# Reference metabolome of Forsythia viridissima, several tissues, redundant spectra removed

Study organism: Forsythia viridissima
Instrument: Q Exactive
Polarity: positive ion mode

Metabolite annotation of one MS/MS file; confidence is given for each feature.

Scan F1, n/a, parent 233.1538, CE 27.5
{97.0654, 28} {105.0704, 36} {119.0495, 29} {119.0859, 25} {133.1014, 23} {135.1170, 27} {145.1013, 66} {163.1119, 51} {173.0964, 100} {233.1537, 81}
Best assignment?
Ion formula C15H21O2+; adduct and structure open. Confidence 1.00.
Assigned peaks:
  97.0654 C6H9O+ (loss of C9H12O)
  105.0704 C8H9+ (loss of C7H12O2)
  119.0495 C8H7O+ (loss of C7H14O)
  119.0859 C9H11+ (loss of C6H10O2)
  133.1014 C10H13+ (loss of C5H8O2)
  135.1170 C10H15+ (loss of C5H6O2)
  145.1013 C11H13+ (loss of C4H8O2)
  163.1119 C11H15O+ (loss of C4H6O)
  173.0964 C12H13O+ (loss of C3H8O)
  233.1537 C15H21O2+ (precursor)

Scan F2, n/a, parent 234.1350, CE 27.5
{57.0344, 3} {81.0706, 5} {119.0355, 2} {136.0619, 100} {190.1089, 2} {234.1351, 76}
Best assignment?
Ion formula C11H16N5O+; adduct and structure open. Class: Imidazopyrimidines. Confidence 0.99.
Assigned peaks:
  81.0706 C6H9+ (loss of C5H7N5O)
  136.0619 C5H6N5+ (loss of C6H10O)
  234.1351 C11H16N5O+ (precursor)

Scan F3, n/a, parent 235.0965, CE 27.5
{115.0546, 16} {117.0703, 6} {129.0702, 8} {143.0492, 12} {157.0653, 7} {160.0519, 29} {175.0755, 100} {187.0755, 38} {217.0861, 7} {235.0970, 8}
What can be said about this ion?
Ion formula C13H15O4+; adduct and structure open. Confidence 1.00.
Assigned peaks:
  115.0546 C9H7+ (loss of C4H8O4)
  117.0703 C9H9+ (loss of C4H6O4)
  129.0702 C10H9+ (loss of C3H6O4)
  143.0492 C10H7O+ (loss of C3H8O3)
  157.0653 C11H9O+ (loss of C2H6O3)
  160.0519 C10H8O2+•
  175.0755 C11H11O2+ (loss of C2H4O2)
  187.0755 C12H11O2+ (loss of CH4O2)
  217.0861 C13H13O3+ (loss of H2O)
  235.0970 C13H15O4+ (precursor)

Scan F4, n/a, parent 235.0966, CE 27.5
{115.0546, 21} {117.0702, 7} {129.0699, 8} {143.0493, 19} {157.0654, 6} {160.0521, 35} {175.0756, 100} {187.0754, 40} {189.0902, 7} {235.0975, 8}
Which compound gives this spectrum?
Ion formula C13H15O4+; adduct and structure open. Confidence 1.00.
Assigned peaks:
  115.0546 C9H7+ (loss of C4H8O4)
  117.0702 C9H9+ (loss of C4H6O4)
  129.0699 C10H9+ (loss of C3H6O4)
  143.0493 C10H7O+ (loss of C3H8O3)
  157.0654 C11H9O+ (loss of C2H6O3)
  160.0521 C10H8O2+•
  175.0756 C11H11O2+ (loss of C2H4O2)
  187.0754 C12H11O2+ (loss of CH4O2)
  235.0975 C13H15O4+ (precursor)

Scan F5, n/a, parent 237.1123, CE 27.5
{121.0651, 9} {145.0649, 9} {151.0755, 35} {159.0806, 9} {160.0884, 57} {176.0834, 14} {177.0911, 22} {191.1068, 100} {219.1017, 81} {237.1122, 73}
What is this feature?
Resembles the [M+H]+ spectrum of 3,4-Dimethoxycinnamic acid (COc1ccc(C=CC(=O)O)cc1OC, m/z 209.0808); the precursor differs by +C2H4. So [M+H]+ of C13H16O4. The formula is firmer than the structure.
Assigned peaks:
  121.0651 C8H9O+ (loss of C5H8O3)
  145.0649 C10H9O+ (loss of C3H8O3)
  159.0806 C11H11O+ (loss of C2H6O3)
  160.0884 C11H12O+•
  176.0834 C11H12O2+•
  177.0911 C11H13O2+ (loss of C2H4O2)
  191.1068 C12H15O2+ (loss of CH2O2)
  219.1017 C13H15O3+ (loss of H2O)
  237.1122 C13H17O4+ (precursor)

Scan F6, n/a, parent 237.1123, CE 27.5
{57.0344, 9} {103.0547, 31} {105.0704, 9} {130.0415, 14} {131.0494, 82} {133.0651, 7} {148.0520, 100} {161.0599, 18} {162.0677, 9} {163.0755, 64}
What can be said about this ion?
Ion formula C13H17O4+; adduct and structure open. Confidence 1.00.
Assigned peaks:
  57.0344 C3H5O+ (loss of C10H12O3)
  103.0547 C8H7+ (loss of C5H10O4)
  105.0704 C8H9+ (loss of C5H8O4)
  130.0415 C9H6O+•
  131.0494 C9H7O+ (loss of C4H10O3)
  133.0651 C9H9O+ (loss of C4H8O3)
  148.0520 C9H8O2+•
  161.0599 C10H9O2+ (loss of C3H8O2)
  163.0755 C10H11O2+ (loss of C3H6O2)

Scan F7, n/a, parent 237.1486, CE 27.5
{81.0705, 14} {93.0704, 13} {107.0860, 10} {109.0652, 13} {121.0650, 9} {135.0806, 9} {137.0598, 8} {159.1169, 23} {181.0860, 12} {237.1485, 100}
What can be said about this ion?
Level 3: related to the [M+H]+ ion of Jasmonic acid, CCC=CCC1C(=O)CCC1CC(=O)O, with +C2H2 (+26.0157 Da). Formula C14H20O3, [M+H]+. Treat the relationship as a lead only.
Assigned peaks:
  81.0705 C6H9+ (loss of C8H12O3)
  93.0704 C7H9+ (loss of C7H12O3)
  107.0860 C8H11+ (loss of C6H10O3)
  109.0652 C7H9O+ (loss of C7H12O2)
  121.0650 C8H9O+ (loss of C6H12O2)
  135.0806 C9H11O+ (loss of C5H10O2)
  137.0598 C8H9O2+ (loss of C6H12O)
  159.1169 C12H15+ (loss of C2H6O3)
  181.0860 C10H13O3+ (loss of C4H8)
  237.1485 C14H21O3+ (precursor)

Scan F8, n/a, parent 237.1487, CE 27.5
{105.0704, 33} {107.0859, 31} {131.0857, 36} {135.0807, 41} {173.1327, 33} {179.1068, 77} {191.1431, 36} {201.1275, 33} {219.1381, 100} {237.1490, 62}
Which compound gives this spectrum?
Likely formula C14H20O3 ([M+H]+, ion C14H21O3+). Confidence 0.75.
Assigned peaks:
  105.0704 C8H9+ (loss of C6H12O3)
  107.0859 C8H11+ (loss of C6H10O3)
  131.0857 C10H11+ (loss of C4H10O3)
  135.0807 C9H11O+ (loss of C5H10O2)
  173.1327 C13H17+ (loss of CH2O2 + H2O)
  179.1068 C11H15O2+ (loss of C3H6O)
  191.1431 C13H19O+ (loss of CH2O2)
  201.1275 C14H17O+ (loss of 2 H2O)
  219.1381 C14H19O2+ (loss of H2O)
  237.1490 C14H21O3+ (precursor)

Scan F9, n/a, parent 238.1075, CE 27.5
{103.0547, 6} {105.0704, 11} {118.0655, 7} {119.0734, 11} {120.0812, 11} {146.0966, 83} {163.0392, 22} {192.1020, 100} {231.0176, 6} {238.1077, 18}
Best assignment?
Likely formula C12H15NO4 ([M+H]+, ion C12H16NO4+). Class: Carboxylic acids and derivatives. Confidence 0.95.
Chance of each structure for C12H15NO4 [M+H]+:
  0.30 1-carboxyethylphenylalanine, CC(NC(Cc1ccccc1)C(=O)O)C(=O)O
  0.70 other
Assigned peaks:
  103.0547 C8H7+ (loss of C4H9NO4)
  105.0704 C8H9+ (loss of C4H7NO4)
  118.0655 C8H8N+ (loss of C4H8O4)
  119.0734 C8H9N+•
  120.0812 C8H10N+ (loss of C4H6O4)
  146.0966 C10H12N+ (loss of C2H4O4)
  163.0392 C9H7O3+ (loss of C3H9NO)
  192.1020 C11H14NO2+ (loss of CH2O2)
  238.1077 C12H16NO4+ (precursor)

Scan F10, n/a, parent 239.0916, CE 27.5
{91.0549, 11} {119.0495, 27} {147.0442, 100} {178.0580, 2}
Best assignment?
Likely formula C12H14O5 ([M+H]+, ion C12H15O5+). Confidence 0.83.
Chance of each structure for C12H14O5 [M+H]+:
  0.06 C=C1C(=C)C2OC1C(C(=O)OC)C2C(=O)OC
  0.03 dimethyl 2-benzyl-2-hydroxypropanedioate, COC(=O)C(O)(Cc1ccccc1)C(=O)OC
  0.03 COC(=O)C1C2C=CC(C2C=O)C1C(=O)OC
  0.88 other
Assigned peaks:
  91.0549 C7H7+ (loss of C5H8O5)
  119.0495 C8H7O+ (loss of C4H8O4)
  147.0442 C9H7O2+ (loss of C3H8O3)

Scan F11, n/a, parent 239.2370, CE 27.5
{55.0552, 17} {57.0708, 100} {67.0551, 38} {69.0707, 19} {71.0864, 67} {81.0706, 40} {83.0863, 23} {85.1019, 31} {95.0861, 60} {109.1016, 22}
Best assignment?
Ion formula C16H31O+; adduct and structure open. Class: Fatty Acyls. Confidence 1.00.
Assigned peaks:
  55.0552 C4H7+ (loss of C12H24O)
  57.0708 C4H9+ (loss of C12H22O)
  67.0551 C5H7+ (loss of C11H24O)
  69.0707 C5H9+ (loss of C11H22O)
  71.0864 C5H11+ (loss of C11H20O)
  81.0706 C6H9+ (loss of C10H22O)
  83.0863 C6H11+ (loss of C10H20O)
  85.1019 C6H13+ (loss of C10H18O)
  95.0861 C7H11+ (loss of C9H20O)
  109.1016 C8H13+ (loss of C8H18O)

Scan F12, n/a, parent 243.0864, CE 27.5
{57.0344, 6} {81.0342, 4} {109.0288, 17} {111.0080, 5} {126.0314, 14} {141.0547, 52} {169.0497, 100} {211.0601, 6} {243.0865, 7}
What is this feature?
Likely formula C11H14O6 ([M+H]+, ion C11H15O6+). Confidence 0.98.
Assigned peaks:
  57.0344 C3H5O+ (loss of C8H10O5)
  81.0342 C5H5O+ (loss of C6H10O5)
  109.0288 C6H5O2+ (loss of C5H10O4)
  111.0080 C5H3O3+ (loss of C6H12O3)
  126.0314 C6H6O3+•
  141.0547 C7H9O3+ (loss of C4H6O3)
  169.0497 C8H9O4+ (loss of C3H6O2)
  211.0601 C10H11O5+ (loss of CH4O)
  243.0865 C11H15O6+ (precursor)

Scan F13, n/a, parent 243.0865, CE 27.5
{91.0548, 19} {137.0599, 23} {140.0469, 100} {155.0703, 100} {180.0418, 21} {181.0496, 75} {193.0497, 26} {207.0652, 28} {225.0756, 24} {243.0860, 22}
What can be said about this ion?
Likely formula C11H14O6 ([M+H]+, ion C11H15O6+). Class: Organooxygen compounds. Confidence 0.98.
Chance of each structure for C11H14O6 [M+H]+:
  0.48 2,3-dihydroxy-1-(4-hydroxy-3,5-dimethoxyphenyl)propan-1-one, COc1cc(C(=O)C(O)CO)cc(OC)c1O
  0.04 methyl 2-hydroxy-2-(4-hydroxy-3,5-dimethoxyphenyl)acetate, COC(=O)C(O)c1cc(OC)c(O)c(OC)c1
  0.48 other
Assigned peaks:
  91.0548 C7H7+ (loss of C4H8O6)
  137.0599 C8H9O2+ (loss of C3H6O4)
  140.0469 C7H8O3+•
  155.0703 C8H11O3+ (loss of C3H4O3)
  180.0418 C9H8O4+•
  181.0496 C9H9O4+ (loss of C2H6O2)
  193.0497 C10H9O4+ (loss of CH6O2)
  207.0652 C11H11O4+ (loss of 2 H2O)
  225.0756 C11H13O5+ (loss of H2O)
  243.0860 C11H15O6+ (precursor)

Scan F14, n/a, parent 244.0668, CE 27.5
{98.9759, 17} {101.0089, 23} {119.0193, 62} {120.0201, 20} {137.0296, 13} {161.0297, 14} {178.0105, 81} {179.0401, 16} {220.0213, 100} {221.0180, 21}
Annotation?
No annotation.

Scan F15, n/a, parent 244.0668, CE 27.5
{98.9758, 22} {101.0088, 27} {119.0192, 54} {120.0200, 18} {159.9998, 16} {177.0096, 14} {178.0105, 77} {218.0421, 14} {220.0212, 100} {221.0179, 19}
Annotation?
No annotation.

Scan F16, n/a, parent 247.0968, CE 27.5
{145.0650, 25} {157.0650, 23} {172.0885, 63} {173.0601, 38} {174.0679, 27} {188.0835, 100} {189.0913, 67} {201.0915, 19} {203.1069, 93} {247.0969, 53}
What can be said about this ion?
Ion formula C14H15O4+; adduct and structure open. Confidence 1.00.
Chance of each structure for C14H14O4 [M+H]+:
  0.11 3-[2-(3,4-dimethoxyphenyl)ethenyl]-2H-furan-5-one, COc1ccc(C=CC2=CC(=O)OC2)cc1OC
  0.89 other
Assigned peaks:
  145.0650 C10H9O+ (loss of C4H6O3)
  157.0650 C11H9O+ (loss of C3H6O3)
  172.0885 C12H12O+•
  173.0601 C11H9O2+ (loss of C3H6O2)
  174.0679 C11H10O2+•
  188.0835 C12H12O2+•
  189.0913 C12H13O2+ (loss of C2H2O2)
  201.0915 C13H13O2+ (loss of CH2O2)
  203.1069 C13H15O2+ (loss of CO2)
  247.0969 C14H15O4+ (precursor)

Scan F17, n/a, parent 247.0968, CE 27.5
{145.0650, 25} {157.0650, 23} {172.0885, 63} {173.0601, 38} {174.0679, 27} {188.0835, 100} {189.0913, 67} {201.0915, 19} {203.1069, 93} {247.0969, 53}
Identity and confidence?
Ion formula C14H15O4+; adduct and structure open. Confidence 1.00.
Chance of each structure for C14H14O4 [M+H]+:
  0.11 3-[2-(3,4-dimethoxyphenyl)ethenyl]-2H-furan-5-one, COc1ccc(C=CC2=CC(=O)OC2)cc1OC
  0.89 other
Assigned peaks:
  145.0650 C10H9O+ (loss of C4H6O3)
  157.0650 C11H9O+ (loss of C3H6O3)
  172.0885 C12H12O+•
  173.0601 C11H9O2+ (loss of C3H6O2)
  174.0679 C11H10O2+•
  188.0835 C12H12O2+•
  189.0913 C12H13O2+ (loss of C2H2O2)
  201.0915 C13H13O2+ (loss of CH2O2)
  203.1069 C13H15O2+ (loss of CO2)
  247.0969 C14H15O4+ (precursor)

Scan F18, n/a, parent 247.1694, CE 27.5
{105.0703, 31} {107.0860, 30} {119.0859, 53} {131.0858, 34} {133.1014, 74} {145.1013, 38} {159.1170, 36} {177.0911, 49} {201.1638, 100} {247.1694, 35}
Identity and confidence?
Likely formula C16H22O2 ([M+H]+, ion C16H23O2+). Confidence 0.79.
Assigned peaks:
  105.0703 C8H9+ (loss of C8H14O2)
  107.0860 C8H11+ (loss of C8H12O2)
  119.0859 C9H11+ (loss of C7H12O2)
  131.0858 C10H11+ (loss of C6H12O2)
  133.1014 C10H13+ (loss of C6H10O2)
  145.1013 C11H13+ (loss of C5H10O2)
  159.1170 C12H15+ (loss of C4H8O2)
  177.0911 C11H13O2+ (loss of C5H10)
  201.1638 C15H21+ (loss of CH2O2)
  247.1694 C16H23O2+ (precursor)

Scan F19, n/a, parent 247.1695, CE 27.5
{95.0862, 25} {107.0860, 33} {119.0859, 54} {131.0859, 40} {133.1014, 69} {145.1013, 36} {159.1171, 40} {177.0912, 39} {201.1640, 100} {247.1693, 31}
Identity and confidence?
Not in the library, but it fragments like 8a-methyl-3,5-dimethylidene-dodecahydronaphtho[2,3-b]furan-2-one (C=C1C(=O)OC2CC3(C)CCCC(=C)C3CC12) offset by +14.0157 = +CH2. Ion C16H23O2+, neutral C16H22O2. Probably one more CH2 (methylated form or homolog); the site is not known. The scaffold is a hypothesis.
Assigned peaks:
  95.0862 C7H11+ (loss of C9H12O2)
  107.0860 C8H11+ (loss of C8H12O2)
  119.0859 C9H11+ (loss of C7H12O2)
  131.0859 C10H11+ (loss of C6H12O2)
  133.1014 C10H13+ (loss of C6H10O2)
  145.1013 C11H13+ (loss of C5H10O2)
  159.1171 C12H15+ (loss of C4H8O2)
  177.0912 C11H13O2+ (loss of C5H10)
  201.1640 C15H21+ (loss of CH2O2)
  247.1693 C16H23O2+ (precursor)

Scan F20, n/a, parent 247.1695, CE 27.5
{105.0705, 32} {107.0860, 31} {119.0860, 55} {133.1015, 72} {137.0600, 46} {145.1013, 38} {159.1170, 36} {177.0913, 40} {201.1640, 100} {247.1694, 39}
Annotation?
Likely formula C16H22O2 ([M+H]+, ion C16H23O2+). Confidence 0.77.
Assigned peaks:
  105.0705 C8H9+ (loss of C8H14O2)
  107.0860 C8H11+ (loss of C8H12O2)
  119.0860 C9H11+ (loss of C7H12O2)
  133.1015 C10H13+ (loss of C6H10O2)
  137.0600 C8H9O2+ (loss of C8H14)
  145.1013 C11H13+ (loss of C5H10O2)
  159.1170 C12H15+ (loss of C4H8O2)
  177.0913 C11H13O2+ (loss of C5H10)
  201.1640 C15H21+ (loss of CH2O2)
  247.1694 C16H23O2+ (precursor)

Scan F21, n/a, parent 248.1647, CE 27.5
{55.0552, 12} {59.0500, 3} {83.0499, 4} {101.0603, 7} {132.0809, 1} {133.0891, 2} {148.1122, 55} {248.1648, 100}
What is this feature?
Ion formula C15H22NO2+; adduct and structure open. Confidence 1.00.
Assigned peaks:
  55.0552 C4H7+ (loss of C11H15NO2)
  59.0500 C3H7O+ (loss of C12H15NO)
  83.0499 C5H7O+ (loss of C10H15NO)
  101.0603 C5H9O2+ (loss of C10H13N)
  148.1122 C10H14N+ (loss of C5H8O2)
  248.1648 C15H22NO2+ (precursor)

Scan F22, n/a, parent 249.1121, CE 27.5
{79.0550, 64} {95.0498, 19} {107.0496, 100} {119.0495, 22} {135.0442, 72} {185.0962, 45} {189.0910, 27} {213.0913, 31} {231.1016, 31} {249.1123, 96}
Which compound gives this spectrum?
Ion formula C14H17O4+; adduct and structure open. Confidence 1.00.
Assigned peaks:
  79.0550 C6H7+ (loss of C8H10O4)
  95.0498 C6H7O+ (loss of C8H10O3)
  107.0496 C7H7O+ (loss of C7H10O3)
  119.0495 C8H7O+ (loss of C6H10O3)
  135.0442 C8H7O2+ (loss of C6H10O2)
  185.0962 C13H13O+ (loss of CH2O2 + H2O)
  189.0910 C12H13O2+ (loss of C2H4O2)
  213.0913 C14H13O2+ (loss of 2 H2O)
  231.1016 C14H15O3+ (loss of H2O)
  249.1123 C14H17O4+ (precursor)

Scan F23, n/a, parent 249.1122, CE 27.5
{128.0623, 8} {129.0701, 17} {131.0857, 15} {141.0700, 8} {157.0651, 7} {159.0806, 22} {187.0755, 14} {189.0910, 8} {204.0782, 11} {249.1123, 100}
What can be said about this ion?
Ion formula C14H17O4+; adduct and structure open. Confidence 1.00.
Assigned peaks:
  128.0623 C10H8+•
  129.0701 C10H9+ (loss of C4H8O4)
  131.0857 C10H11+ (loss of C4H6O4)
  141.0700 C11H9+ (loss of C3H8O4)
  157.0651 C11H9O+ (loss of C3H8O3)
  159.0806 C11H11O+ (loss of C3H6O3)
  187.0755 C12H11O2+ (loss of C2H6O2)
  189.0910 C12H13O2+ (loss of C2H4O2)
  204.0782 C12H12O3+•
  249.1123 C14H17O4+ (precursor)

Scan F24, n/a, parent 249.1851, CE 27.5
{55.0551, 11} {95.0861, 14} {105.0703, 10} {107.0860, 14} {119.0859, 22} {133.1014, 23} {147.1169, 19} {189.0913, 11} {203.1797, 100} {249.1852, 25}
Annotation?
Likely formula C16H24O2 ([M+H]+, ion C16H25O2+). Confidence 0.91.
Assigned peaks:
  55.0551 C4H7+ (loss of C12H18O2)
  95.0861 C7H11+ (loss of C9H14O2)
  105.0703 C8H9+ (loss of C8H16O2)
  107.0860 C8H11+ (loss of C8H14O2)
  119.0859 C9H11+ (loss of C7H14O2)
  133.1014 C10H13+ (loss of C6H12O2)
  147.1169 C11H15+ (loss of C5H10O2)
  203.1797 C15H23+ (loss of CH2O2)
  249.1852 C16H25O2+ (precursor)

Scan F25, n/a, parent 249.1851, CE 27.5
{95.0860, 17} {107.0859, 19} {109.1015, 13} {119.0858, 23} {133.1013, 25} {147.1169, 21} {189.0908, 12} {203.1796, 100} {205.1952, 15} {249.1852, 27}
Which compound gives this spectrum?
Likely formula C16H24O2 ([M+H]+, ion C16H25O2+). Confidence 0.91.
Assigned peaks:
  95.0860 C7H11+ (loss of C9H14O2)
  107.0859 C8H11+ (loss of C8H14O2)
  109.1015 C8H13+ (loss of C8H12O2)
  119.0858 C9H11+ (loss of C7H14O2)
  133.1013 C10H13+ (loss of C6H12O2)
  147.1169 C11H15+ (loss of C5H10O2)
  203.1796 C15H23+ (loss of CH2O2)
  205.1952 C15H25+ (loss of CO2)
  249.1852 C16H25O2+ (precursor)

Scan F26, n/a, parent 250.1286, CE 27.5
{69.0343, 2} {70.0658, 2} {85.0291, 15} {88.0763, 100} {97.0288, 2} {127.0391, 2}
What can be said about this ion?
Likely formula C10H19NO6 ([M+H]+, ion C10H20NO6+). Confidence 0.95.
Chance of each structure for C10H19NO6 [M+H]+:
  0.09 2-(hydroxymethyl)-6-morpholin-4-yloxane-3,4,5-triol, OCC1OC(N2CCOCC2)C(O)C(O)C1O
  0.03 N-[3,4,5-trihydroxy-6-(hydroxymethyl)oxan-2-yl]butanamide, CCCC(=O)NC1OC(CO)C(O)C(O)C1O
  0.88 other
Assigned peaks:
  85.0291 C4H5O2+ (loss of C6H15NO4)
  88.0763 C4H10NO+ (loss of C6H10O5)

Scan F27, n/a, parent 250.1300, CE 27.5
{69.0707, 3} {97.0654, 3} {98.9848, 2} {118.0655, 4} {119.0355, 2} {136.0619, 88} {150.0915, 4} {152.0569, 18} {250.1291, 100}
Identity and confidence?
Ion formula C11H16N5O2+; adduct and structure open. Confidence 1.00.
Assigned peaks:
  118.0655 C8H8N+ (loss of C3H8N4O2)
  136.0619 C5H6N5+ (loss of C6H10O2)
  150.0915 C9H12NO+ (loss of C2H4N4O)
  152.0569 C5H6N5O+ (loss of C6H10O)
  250.1291 C11H16N5O2+ (precursor)

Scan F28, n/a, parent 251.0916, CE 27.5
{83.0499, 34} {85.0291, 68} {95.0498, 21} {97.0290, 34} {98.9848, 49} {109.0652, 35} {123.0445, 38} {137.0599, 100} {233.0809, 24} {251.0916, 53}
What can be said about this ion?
Ion formula C13H15O5+; adduct and structure open. Confidence 1.00.
Assigned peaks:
  83.0499 C5H7O+ (loss of C8H8O4)
  85.0291 C4H5O2+ (loss of C9H10O3)
  95.0498 C6H7O+ (loss of C7H8O4)
  97.0290 C5H5O2+ (loss of C8H10O3)
  109.0652 C7H9O+ (loss of C6H6O4)
  123.0445 C7H7O2+ (loss of C6H8O3)
  137.0599 C8H9O2+ (loss of C5H6O3)
  233.0809 C13H13O4+ (loss of H2O)
  251.0916 C13H15O5+ (precursor)

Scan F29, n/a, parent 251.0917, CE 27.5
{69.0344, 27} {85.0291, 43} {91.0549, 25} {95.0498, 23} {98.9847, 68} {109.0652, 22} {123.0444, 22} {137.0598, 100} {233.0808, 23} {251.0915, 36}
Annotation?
Ion formula C13H15O5+; adduct and structure open. Confidence 1.00.
Assigned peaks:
  69.0344 C4H5O+ (loss of C9H10O4)
  85.0291 C4H5O2+ (loss of C9H10O3)
  91.0549 C7H7+ (loss of C6H8O5)
  95.0498 C6H7O+ (loss of C7H8O4)
  109.0652 C7H9O+ (loss of C6H6O4)
  123.0444 C7H7O2+ (loss of C6H8O3)
  137.0598 C8H9O2+ (loss of C5H6O3)
  233.0808 C13H13O4+ (loss of H2O)
  251.0915 C13H15O5+ (precursor)

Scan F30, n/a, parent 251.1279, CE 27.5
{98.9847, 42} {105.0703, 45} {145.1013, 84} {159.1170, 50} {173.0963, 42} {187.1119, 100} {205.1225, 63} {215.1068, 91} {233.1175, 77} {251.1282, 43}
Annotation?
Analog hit: 3a-hydroxy-3,5a,9-trimethyl-3,4,5,6,7,9b-hexahydrobenzo[g][1]benzofuran-2,8-dione | CC1=C2C3OC(=O)C(C)C3(O)CCC2(C)CCC1=O | [M+H]+ | delta -14.0157 | -CH2. Likely C14H18O4, observed as [M+H]+. The scaffold is a hypothesis.
Assigned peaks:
  105.0703 C8H9+ (loss of C6H10O4)
  145.1013 C11H13+ (loss of C3H6O4)
  159.1170 C12H15+ (loss of C2H4O4)
  173.0963 C12H13O+ (loss of C2H6O3)
  187.1119 C13H15O+ (loss of CH2O2 + H2O)
  205.1225 C13H17O2+ (loss of CH2O2)
  215.1068 C14H15O2+ (loss of 2 H2O)
  233.1175 C14H17O3+ (loss of H2O)
  251.1282 C14H19O4+ (precursor)

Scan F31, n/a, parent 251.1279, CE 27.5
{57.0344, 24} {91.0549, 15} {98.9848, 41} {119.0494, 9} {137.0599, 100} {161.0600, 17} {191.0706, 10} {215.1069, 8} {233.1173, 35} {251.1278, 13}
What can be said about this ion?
Ion formula C14H19O4+; adduct and structure open. Confidence 1.00.
Assigned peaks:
  57.0344 C3H5O+ (loss of C11H14O3)
  91.0549 C7H7+ (loss of C7H12O4)
  119.0494 C8H7O+ (loss of C6H12O3)
  137.0599 C8H9O2+ (loss of C6H10O2)
  161.0600 C10H9O2+ (loss of C4H10O2)
  191.0706 C11H11O3+ (loss of C3H8O)
  215.1069 C14H15O2+ (loss of 2 H2O)
  233.1173 C14H17O3+ (loss of H2O)
  251.1278 C14H19O4+ (precursor)

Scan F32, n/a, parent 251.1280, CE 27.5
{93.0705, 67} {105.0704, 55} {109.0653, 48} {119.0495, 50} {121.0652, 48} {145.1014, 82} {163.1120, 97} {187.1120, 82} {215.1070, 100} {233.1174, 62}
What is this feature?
Ion formula C14H19O4+; adduct and structure open. Confidence 1.00.
Assigned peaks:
  93.0705 C7H9+ (loss of C7H10O4)
  105.0704 C8H9+ (loss of C6H10O4)
  109.0653 C7H9O+ (loss of C7H10O3)
  119.0495 C8H7O+ (loss of C6H12O3)
  121.0652 C8H9O+ (loss of C6H10O3)
  145.1014 C11H13+ (loss of C3H6O4)
  163.1120 C11H15O+ (loss of C3H4O3)
  187.1120 C13H15O+ (loss of CH2O2 + H2O)
  215.1070 C14H15O2+ (loss of 2 H2O)
  233.1174 C14H17O3+ (loss of H2O)

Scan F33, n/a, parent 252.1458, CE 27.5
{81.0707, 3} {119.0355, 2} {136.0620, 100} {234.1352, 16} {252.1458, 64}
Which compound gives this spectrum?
Likely formula C11H17N5O2 ([M+H]+, ion C11H18N5O2+). Class: Imidazopyrimidines. Confidence 0.87.
Assigned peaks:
  136.0620 C5H6N5+ (loss of C6H12O2)
  234.1352 C11H16N5O+ (loss of H2O)
  252.1458 C11H18N5O2+ (precursor)

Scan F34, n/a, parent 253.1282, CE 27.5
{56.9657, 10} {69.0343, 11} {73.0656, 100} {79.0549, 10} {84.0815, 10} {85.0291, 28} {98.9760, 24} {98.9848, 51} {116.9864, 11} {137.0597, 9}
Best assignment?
Likely formula C10H20O7 ([M+H]+, ion C10H21O7+). Confidence 0.93.
Assigned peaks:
  69.0343 C4H5O+ (loss of C6H16O6)
  73.0656 C4H9O+ (loss of C6H12O6)
  79.0549 C6H7+ (loss of C4H14O7)
  85.0291 C4H5O2+ (loss of C6H16O5)
  137.0597 C8H9O2+ (loss of C2H12O5)

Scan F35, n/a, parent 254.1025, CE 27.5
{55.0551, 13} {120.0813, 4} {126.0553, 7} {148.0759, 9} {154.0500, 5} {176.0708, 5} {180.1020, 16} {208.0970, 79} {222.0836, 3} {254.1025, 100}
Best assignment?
Likely formula C12H15NO5 ([M+H]+, ion C12H16NO5+). Class: Carboxylic acids and derivatives. Confidence 0.99.
Assigned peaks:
  55.0551 C4H7+ (loss of C8H9NO5)
  120.0813 C8H10N+ (loss of C4H6O5)
  126.0553 C6H8NO2+ (loss of C6H8O3)
  148.0759 C9H10NO+ (loss of C3H6O4)
  154.0500 C7H8NO3+ (loss of C5H8O2)
  176.0708 C10H10NO2+ (loss of C2H6O3)
  180.1020 C10H14NO2+ (loss of C2H2O3)
  208.0970 C11H14NO3+ (loss of CH2O2)
  254.1025 C12H16NO5+ (precursor)

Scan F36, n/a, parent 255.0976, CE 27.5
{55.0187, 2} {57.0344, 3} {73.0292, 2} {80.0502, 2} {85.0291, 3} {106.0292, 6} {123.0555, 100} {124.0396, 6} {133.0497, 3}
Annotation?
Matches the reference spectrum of Nicotinamide riboside. Formula C11H15N2O5, ion [M]+, structure NC(=O)c1ccc[n+](C2OC(CO)C(O)C2O)c1. (Organic oxygen compounds > Organooxygen compounds).
Assigned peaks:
  55.0187 C3H3O+
  57.0344 C3H5O+ (loss of C8H10N2O4)
  73.0292 C3H5O2+ (loss of C8H10N2O3)
  85.0291 C4H5O2+ (loss of C7H10N2O3)
  106.0292 C6H4NO+ (loss of C5H11NO4)
  123.0555 C6H7N2O+ (loss of C5H8O4)
  133.0497 C5H9O4+ (loss of C6H6N2O)

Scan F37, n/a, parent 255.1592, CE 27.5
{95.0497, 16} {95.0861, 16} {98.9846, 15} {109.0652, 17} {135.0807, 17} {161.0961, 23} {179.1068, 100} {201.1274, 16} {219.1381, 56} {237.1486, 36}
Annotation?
Likely formula C14H22O4 ([M+H]+, ion C14H23O4+). Confidence 0.92.
Assigned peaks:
  95.0497 C6H7O+ (loss of C8H16O3)
  95.0861 C7H11+ (loss of C7H12O4)
  109.0652 C7H9O+ (loss of C7H14O3)
  135.0807 C9H11O+ (loss of C5H12O3)
  161.0961 C11H13O+ (loss of C3H10O3)
  179.1068 C11H15O2+ (loss of C3H8O2)
  201.1274 C14H17O+ (loss of 3 H2O)
  219.1381 C14H19O2+ (loss of 2 H2O)
  237.1486 C14H21O3+ (loss of H2O)

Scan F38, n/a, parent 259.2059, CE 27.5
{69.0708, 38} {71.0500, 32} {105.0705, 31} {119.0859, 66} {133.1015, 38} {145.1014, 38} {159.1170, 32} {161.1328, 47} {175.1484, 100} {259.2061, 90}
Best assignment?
Ion formula C18H27O+; adduct and structure open. Class: Prenol lipids. Confidence 1.00.
Assigned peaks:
  69.0708 C5H9+ (loss of C13H18O)
  71.0500 C4H7O+ (loss of C14H20)
  105.0705 C8H9+ (loss of C10H18O)
  119.0859 C9H11+ (loss of C9H16O)
  133.1015 C10H13+ (loss of C8H14O)
  145.1014 C11H13+ (loss of C7H14O)
  159.1170 C12H15+ (loss of C6H12O)
  161.1328 C12H17+ (loss of C6H10O)
  175.1484 C13H19+ (loss of C5H8O)
  259.2061 C18H27O+ (precursor)
